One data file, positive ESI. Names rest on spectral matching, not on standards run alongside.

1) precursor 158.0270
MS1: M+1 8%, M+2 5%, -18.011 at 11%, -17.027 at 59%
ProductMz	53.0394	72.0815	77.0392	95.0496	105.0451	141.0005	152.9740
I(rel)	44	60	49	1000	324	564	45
annotation	C4H5+ (loss of C2H3NO2S)	-	C6H5+ phenyl	C6H7O+ (loss of HNOS)	-	C6H5O2S+ (loss of NH3)	-
Call: [M+H]+ of Benzenesulfonamide (C6H7NO2S); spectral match. N=S(=O)(O)c1ccccc1. Retention time: 743 s. Energy setting: 35.

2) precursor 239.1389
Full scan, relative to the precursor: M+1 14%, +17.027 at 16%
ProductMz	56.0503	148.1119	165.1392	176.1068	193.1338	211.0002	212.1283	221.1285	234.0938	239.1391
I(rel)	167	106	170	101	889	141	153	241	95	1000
annotation	C3H6N+ (loss of C9H13NO3)	C10H14N+ (loss of C2H5NO3)	C10H17N2+ (loss of C2H2O3)	C11H14NO+ (loss of CH5NO2)	C11H17N2O+ (loss of CH2O2)	-	C11H18NO3+ (loss of HCN)	C12H17N2O2+ (loss of H2O)	-	C12H19N2O3+ precursor
Call: Ion formula C12H19N2O3+; adduct and structure open. (p = 0.97). Retention time: 750 s. Energy setting: 35.

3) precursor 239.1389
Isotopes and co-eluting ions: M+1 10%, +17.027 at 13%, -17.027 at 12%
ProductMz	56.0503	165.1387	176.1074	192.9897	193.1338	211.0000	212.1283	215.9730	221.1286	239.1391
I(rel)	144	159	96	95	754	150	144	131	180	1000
annotation	C3H6N+ (loss of C9H13NO3)	C10H17N2+ (loss of C2H2O3)	C11H14NO+ (loss of CH5NO2)	-	C11H17N2O+ (loss of CH2O2)	-	C11H18NO3+ (loss of HCN)	-	C12H17N2O2+ (loss of H2O)	C12H19N2O3+ precursor
Call: Ion formula C12H19N2O3+; adduct and structure open. (p = 0.97). Retention time: 774 s. Energy setting: 35.

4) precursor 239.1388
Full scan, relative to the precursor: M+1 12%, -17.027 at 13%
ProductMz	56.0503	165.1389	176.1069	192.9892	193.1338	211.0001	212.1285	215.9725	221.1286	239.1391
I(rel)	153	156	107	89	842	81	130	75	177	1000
annotation	C3H6N+ (loss of C9H13NO3)	C10H17N2+ (loss of C2H2O3)	C11H14NO+ (loss of CH5NO2)	-	C11H17N2O+ (loss of CH2O2)	-	C11H18NO3+ (loss of HCN)	-	C12H17N2O2+ (loss of H2O)	C12H19N2O3+ precursor
Call: Ion formula C12H19N2O3+; adduct and structure open. (p = 0.97). Retention time: 739 s. Energy setting: 35.

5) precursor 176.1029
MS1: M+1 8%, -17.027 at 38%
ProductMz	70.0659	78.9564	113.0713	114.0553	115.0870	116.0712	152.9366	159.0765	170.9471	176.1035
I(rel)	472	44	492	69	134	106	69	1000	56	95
annotation	C4H8N+ (loss of C2H6N2O3)	-	C5H9N2O+ (loss of CH5NO2)	C5H8NO2+ (loss of CH6N2O)	C5H11N2O+ (loss of CH3NO2)	C5H10NO2+ (*CCCC(N)C(=O)O)	-	C6H11N2O3+ (loss of NH3)	-	C6H14N3O3+ precursor
Call: Neutral formula C6H13N3O3 ([M+H]+); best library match Citrulline, SMILES C(CNC(N)=O)CC(N)C(=O)O. Retention time: 745 s. Energy setting: 35.

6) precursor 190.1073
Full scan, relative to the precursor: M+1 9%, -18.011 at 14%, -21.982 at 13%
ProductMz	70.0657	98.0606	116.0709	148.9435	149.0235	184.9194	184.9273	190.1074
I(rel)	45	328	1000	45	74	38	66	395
annotation	C4H8N+ (loss of C4H8O4)	C5H8NO+ (loss of C3H8O3)	C5H10NO2+ (loss of C3H6O2)	-	-	-	-	C8H16NO4+ precursor
Call: Ion formula C8H16NO4+; adduct and structure open. (p = 1.00). Retention time: 777 s. Energy setting: 35.

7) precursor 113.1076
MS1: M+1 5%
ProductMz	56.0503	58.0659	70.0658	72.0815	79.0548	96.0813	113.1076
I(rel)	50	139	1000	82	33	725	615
annotation	C3H6N+ (loss of C3H7N)	C3H8N+ (loss of C3H5N)	C4H8N+ (loss of C2H5N)	C4H10N+ (loss of C2H3N)	-	C6H10N+ (loss of NH3)	C6H13N2+ precursor
Call: C6H13N2+; most likely C6H12N2 as [M+H]+. No structure assigned. (p = 0.96). Retention time: 750 s. Energy setting: 35.

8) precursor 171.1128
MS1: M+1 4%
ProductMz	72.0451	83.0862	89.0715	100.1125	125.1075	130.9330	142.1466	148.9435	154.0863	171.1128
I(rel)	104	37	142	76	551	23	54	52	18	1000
annotation	C3H6NO+ (loss of C5H9NO)	C6H11+ (loss of C2H4N2O2)	C3H9N2O+ (loss of C5H6O)	C6H14N+ (loss of C2HNO2)	C7H13N2+ (loss of CH2O2)	-	-	-	-	C8H15N2O2+ precursor
Call: C8H15N2O2+; most likely C8H14N2O2 as [M+H]+. No structure assigned. (p = 0.82). Retention time: 744 s. Energy setting: 35.
Candidates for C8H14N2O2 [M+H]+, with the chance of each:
  8% 2-(2-cyanoethylamino)-3-methylbutanoic acid, CC(C)C(NCCC#N)C(=O)O
  6% CC1=NCCCCC(C(=O)O)N1
  3% CC1=NC(C(=O)O)CC(C)(C)N1 (in silico)
  83% not listed

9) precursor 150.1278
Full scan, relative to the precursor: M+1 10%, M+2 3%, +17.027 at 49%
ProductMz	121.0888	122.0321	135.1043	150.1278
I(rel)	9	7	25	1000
annotation	C8H11N+•	-	C9H13N+•	C10H16N+ precursor
Call: Ion formula C10H16N+; adduct and structure open. (p = 1.00). Retention time: 767 s. Energy setting: 35.

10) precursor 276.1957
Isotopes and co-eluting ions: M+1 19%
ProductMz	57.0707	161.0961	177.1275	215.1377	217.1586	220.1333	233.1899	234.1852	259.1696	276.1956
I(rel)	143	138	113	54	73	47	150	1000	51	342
annotation	C4H9+	C11H13O+ (loss of C6H13NO)	C12H17O+ (loss of C5H9NO)	-	C15H21O+ (loss of C2H5NO)	C13H18NO2+ (loss of C4H8)	C16H25O+ (loss of HNCO)	C15H24NO+ (loss of C2H2O)	C17H23O2+ (loss of NH3)	C17H26NO2+ precursor
Call: Ion formula C17H26NO2+; adduct and structure open. (p = 0.93). Retention time: 760 s. Energy setting: 35.
Candidates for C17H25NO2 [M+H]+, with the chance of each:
  10% CC(C)(C)c1cc(C2CC(=O)N2)cc(C(C)(C)C)c1O (in silico)
  3% 3-(3,5-ditert-butyl-2-hydroxyphenyl)prop-2-enamide, CC(C)(C)c1cc(C=CC(N)=O)c(O)c(C(C)(C)C)c1
  87% not listed

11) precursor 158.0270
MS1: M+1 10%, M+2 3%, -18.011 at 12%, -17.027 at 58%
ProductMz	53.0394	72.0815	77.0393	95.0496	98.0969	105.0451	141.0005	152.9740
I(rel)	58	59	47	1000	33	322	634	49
annotation	C4H5+ (loss of C2H3NO2S)	-	C6H5+ phenyl	C6H7O+ (loss of HNOS)	-	-	C6H5O2S+ (loss of NH3)	-
Call: Putatively Benzenesulfonamide (C6H7NO2S, [M+H]+): N=S(=O)(O)c1ccccc1. Retention time: 774 s. Energy setting: 35.

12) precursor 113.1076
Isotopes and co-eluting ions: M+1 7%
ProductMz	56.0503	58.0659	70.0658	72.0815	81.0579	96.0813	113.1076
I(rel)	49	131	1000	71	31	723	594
annotation	C3H6N+ (loss of C3H7N)	C3H8N+ (loss of C3H5N)	C4H8N+ (loss of C2H5N)	C4H10N+ (loss of C2H3N)	-	C6H10N+ (loss of NH3)	C6H13N2+ precursor
Call: C6H13N2+; most likely C6H12N2 as [M+H]+. No structure assigned. (p = 0.96). Retention time: 762 s. Energy setting: 35.

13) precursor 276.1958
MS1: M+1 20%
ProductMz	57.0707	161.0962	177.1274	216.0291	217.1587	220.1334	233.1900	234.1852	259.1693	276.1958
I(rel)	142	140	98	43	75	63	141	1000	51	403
annotation	C4H9+	C11H13O+ (loss of C6H13NO)	C12H17O+ (loss of C5H9NO)	-	C15H21O+ (loss of C2H5NO)	C13H18NO2+ (loss of C4H8)	C16H25O+ (loss of HNCO)	C15H24NO+ (loss of C2H2O)	C17H23O2+ (loss of NH3)	C17H26NO2+ precursor
Call: Ion formula C17H26NO2+; adduct and structure open. (p = 0.93). Retention time: 749 s. Energy setting: 35.

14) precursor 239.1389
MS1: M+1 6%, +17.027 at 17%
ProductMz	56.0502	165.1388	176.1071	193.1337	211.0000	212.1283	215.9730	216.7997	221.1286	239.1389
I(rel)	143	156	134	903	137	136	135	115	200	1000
annotation	C3H6N+ (loss of C9H13NO3)	C10H17N2+ (loss of C2H2O3)	C11H14NO+ (loss of CH5NO2)	C11H17N2O+ (loss of CH2O2)	-	C11H18NO3+ (loss of HCN)	-	-	C12H17N2O2+ (loss of H2O)	C12H19N2O3+ precursor
Call: Ion formula C12H19N2O3+; adduct and structure open. (p = 0.97). Retention time: 763 s. Energy setting: 35.

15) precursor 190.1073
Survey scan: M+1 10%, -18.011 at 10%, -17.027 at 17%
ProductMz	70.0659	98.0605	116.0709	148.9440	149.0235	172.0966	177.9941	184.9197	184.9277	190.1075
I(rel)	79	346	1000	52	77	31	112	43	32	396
annotation	C4H8N+ (loss of C4H8O4)	C5H8NO+ (loss of C3H8O3)	C5H10NO2+ (loss of C3H6O2)	-	-	-	-	-	-	C8H16NO4+ precursor
Call: Ion formula C8H16NO4+; adduct and structure open. (p = 1.00). Retention time: 760 s. Energy setting: 35.

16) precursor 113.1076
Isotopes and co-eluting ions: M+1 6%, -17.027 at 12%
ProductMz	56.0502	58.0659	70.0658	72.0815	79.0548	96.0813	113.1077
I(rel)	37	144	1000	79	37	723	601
annotation	-	C3H8N+ (loss of C3H5N)	C4H8N+ (loss of C2H5N)	C4H10N+ (loss of C2H3N)	-	C6H10N+ (loss of NH3)	C6H13N2+ precursor
Call: C6H13N2+; most likely C6H12N2 as [M+H]+. No structure assigned. (p = 0.96). Retention time: 739 s. Energy setting: 35.

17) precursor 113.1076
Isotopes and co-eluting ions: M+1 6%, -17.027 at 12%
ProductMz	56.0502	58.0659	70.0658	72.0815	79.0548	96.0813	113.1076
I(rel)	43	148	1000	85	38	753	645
annotation	C3H6N+ (loss of C3H7N)	C3H8N+ (loss of C3H5N)	C4H8N+ (loss of C2H5N)	C4H10N+ (loss of C2H3N)	-	C6H10N+ (loss of NH3)	C6H13N2+ precursor
Call: C6H13N2+; most likely C6H12N2 as [M+H]+. No structure assigned. (p = 0.96). Retention time: 773 s. Energy setting: 35.

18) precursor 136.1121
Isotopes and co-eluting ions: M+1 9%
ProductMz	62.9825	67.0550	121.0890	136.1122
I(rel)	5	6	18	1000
annotation	-	C5H7+ (loss of C4H7N)	C8H11N+•	C9H14N+ precursor
Call: Ion formula C9H14N+; adduct and structure open. (p = 1.00). Retention time: 749 s. Energy setting: 35.

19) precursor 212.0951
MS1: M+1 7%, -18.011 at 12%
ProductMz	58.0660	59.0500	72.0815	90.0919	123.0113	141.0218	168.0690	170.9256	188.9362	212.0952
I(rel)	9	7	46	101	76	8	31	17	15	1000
annotation	C3H8N+ (loss of C4H10O4S)	C3H7O+ (loss of C4H11NO3S)	C4H10N+ (loss of C3H8O4S)	C4H12NO+ (loss of C3H6O3S)	C3H7O3S+ (loss of C4H11NO)	C3H9O4S+ (loss of C4H9N)	C5H14NO3S+ (loss of C2H4O)	-	-	C7H18NO4S+ precursor
Call: Ion formula C7H18NO4S+; adduct and structure open. (p = 1.00). Retention time: 757 s. Energy setting: 35.
Candidates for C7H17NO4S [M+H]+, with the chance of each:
  30% C[N+](C)(CCO)CCCS(=O)(=O)[O-]
  70% not listed

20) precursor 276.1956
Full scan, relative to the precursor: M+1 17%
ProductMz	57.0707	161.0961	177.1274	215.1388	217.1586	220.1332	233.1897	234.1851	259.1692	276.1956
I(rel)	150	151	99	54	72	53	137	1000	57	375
annotation	C4H9+	C11H13O+ (loss of C6H13NO)	C12H17O+ (loss of C5H9NO)	-	C15H21O+ (loss of C2H5NO)	C13H18NO2+ (loss of C4H8)	C16H25O+ (loss of HNCO)	C15H24NO+ (loss of C2H2O)	C17H23O2+ (loss of NH3)	C17H26NO2+ precursor
Call: Ion formula C17H26NO2+; adduct and structure open. (p = 0.93). Retention time: 772 s. Energy setting: 35.
Candidates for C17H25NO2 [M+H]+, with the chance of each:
  10% CC(C)(C)c1cc(C2CC(=O)N2)cc(C(C)(C)C)c1O (in silico)
  3% 3-(3,5-ditert-butyl-2-hydroxyphenyl)prop-2-enamide, CC(C)(C)c1cc(C=CC(N)=O)c(O)c(C(C)(C)C)c1
  87% not listed

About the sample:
Instrument: Q Exactive
This injection: method: HILIC positive mode DDA; run type: blank
Project: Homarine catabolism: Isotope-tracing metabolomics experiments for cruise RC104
